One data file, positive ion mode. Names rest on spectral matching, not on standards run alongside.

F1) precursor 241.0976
{"mz_array": [140.051, 167.061, 168.063, 169.077, 185.072, 186.078, 193.076, 211.086, 212.093, 223.087], "intensity_array": [164, 999, 74, 386, 690, 71, 223, 911, 95, 590], "ion": ["C10H6N+", "C11H7N2+ loss of C3H6O2", "", "C11H9N2+ loss of C3H4O2", "C11H9N2O+ loss of C3H4O", "", "C13H9N2+ loss of CH4O2", "C13H11N2O+ loss of CH2O", "", "C14H11N2O+ loss of H2O"]}
Call: Likely formula C14H12N2O2 ([M+H]+, ion C14H13N2O2+). RT = 252 s.
Ranked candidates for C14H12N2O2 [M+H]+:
3-hydroxy-1-(9H-pyrido[3,4-b]indol-1-yl)propan-1-one, O=C(CCO)c1nccc2c1[nH]c1ccccc12 (in silico) (0.19)
none of these (0.81)

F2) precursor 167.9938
{"mz_array": [65.040, 108.003, 109.011, 110.019, 122.007, 124.022, 134.006, 135.014, 136.021, 167.994], "intensity_array": [35, 120, 194, 116, 57, 299, 51, 999, 381, 885], "ion": ["C5H5+", "C6H4S+•", "C6H5S+ loss of CHNS", "C6H6S+•", "", "C6H6NS+ loss of CS", "C7H4NS+ loss of H2S", "C7H5NS+•", "C7H6NS+ loss of S", "C7H6NS2+ precursor"]}
Call: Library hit: 2-Mercaptobenzothiazole; C7H5NS2; [M+H]+; s1c(=S)[nH]c2ccccc12. RT = 258 s

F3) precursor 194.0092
{"mz_array": [108.004, 109.010, 122.006, 135.014, 136.022, 160.022, 165.978, 166.983, 167.994, 194.010], "intensity_array": [92, 64, 92, 100, 259, 70, 899, 107, 169, 999], "ion": ["C6H4S+•", "C6H5S+ loss of C3H3NS", "C6H4NS+ loss of C3H4S", "C7H5NS+•", "C7H6NS+ loss of C2H2S", "C9H6NS+ loss of H2S", "C7H4NS2+ loss of C2H4", "", "C7H6NS2+ loss of C2H2", "C9H8NS2+ precursor"]}
Call: The ion is C9H8NS2+. RT = 258 s

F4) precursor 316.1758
{"mz_array": [105.034, 105.071, 106.036, 106.050, 133.102, 147.115, 149.060, 150.065, 175.112, 252.158], "intensity_array": [487, 104, 88, 236, 170, 241, 999, 95, 100, 90], "ion": ["C7H5O+", "", "", "", "C10H13+", "", "C9H9O2+", "", "C12H15O+", ""]}
Call: The ion is C15H26NO6+. RT = 267 s

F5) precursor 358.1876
{"mz_array": [84.046, 102.056, 105.034, 130.050, 133.102, 147.117, 148.061, 163.075, 193.123, 248.164], "intensity_array": [574, 306, 276, 999, 189, 236, 808, 362, 377, 336], "ion": ["", "C4H8NO2+", "C7H5O+", "C5H8NO3+", "C10H13+", "C11H15+", "C5H10NO4+", "C10H11O2+", "C12H17O2+", "C15H22NO2+"]}
Call: The ion is C17H28NO7+. RT = 274 s

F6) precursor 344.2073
{"mz_array": [105.034, 126.056, 163.075, 168.102, 170.118, 182.120, 238.181, 248.163, 266.176, 298.203], "intensity_array": [343, 124, 127, 172, 136, 185, 999, 124, 264, 191], "ion": ["C7H5O+", "C6H8NO2+", "C10H11O2+", "C9H14NO2+", "C9H16NO2+", "", "C14H24NO2+", "", "C15H24NO3+ loss of C2H6O3", ""]}
Call: Likely formula C17H29NO6 ([M+H]+, ion C17H30NO6+). RT = 303 s

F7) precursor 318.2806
{"mz_array": [100.112, 131.001, 175.147, 203.144, 204.146, 219.174, 220.178, 221.181, 256.267], "intensity_array": [11, 14, 12, 169, 28, 999, 137, 10, 11], "ion": ["", "", "", "C14H19O+", "", "C15H23O+ loss of C6H13N", "", "", ""]}
Call: The ion is C21H36NO+. RT = 314 s

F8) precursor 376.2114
{"mz_array": [103.055, 109.066, 120.081, 121.084, 133.103, 147.116, 149.059, 166.085, 193.119, 312.194], "intensity_array": [101, 50, 999, 77, 50, 81, 56, 160, 52, 39], "ion": ["C8H7+", "C7H9O+", "C8H10N+", "", "", "", "C9H9O2+", "", "", ""]}
Call: Likely formula C21H29NO5 ([M+H]+, ion C21H30NO5+). RT = 330 s

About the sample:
Organism: Homo sapiens
Mass spectrometer: maXis
Clinical group: preterm infant
Material: milk feed
Method: C18 RP-UHPLC, positive mode, Bruker maXis
Data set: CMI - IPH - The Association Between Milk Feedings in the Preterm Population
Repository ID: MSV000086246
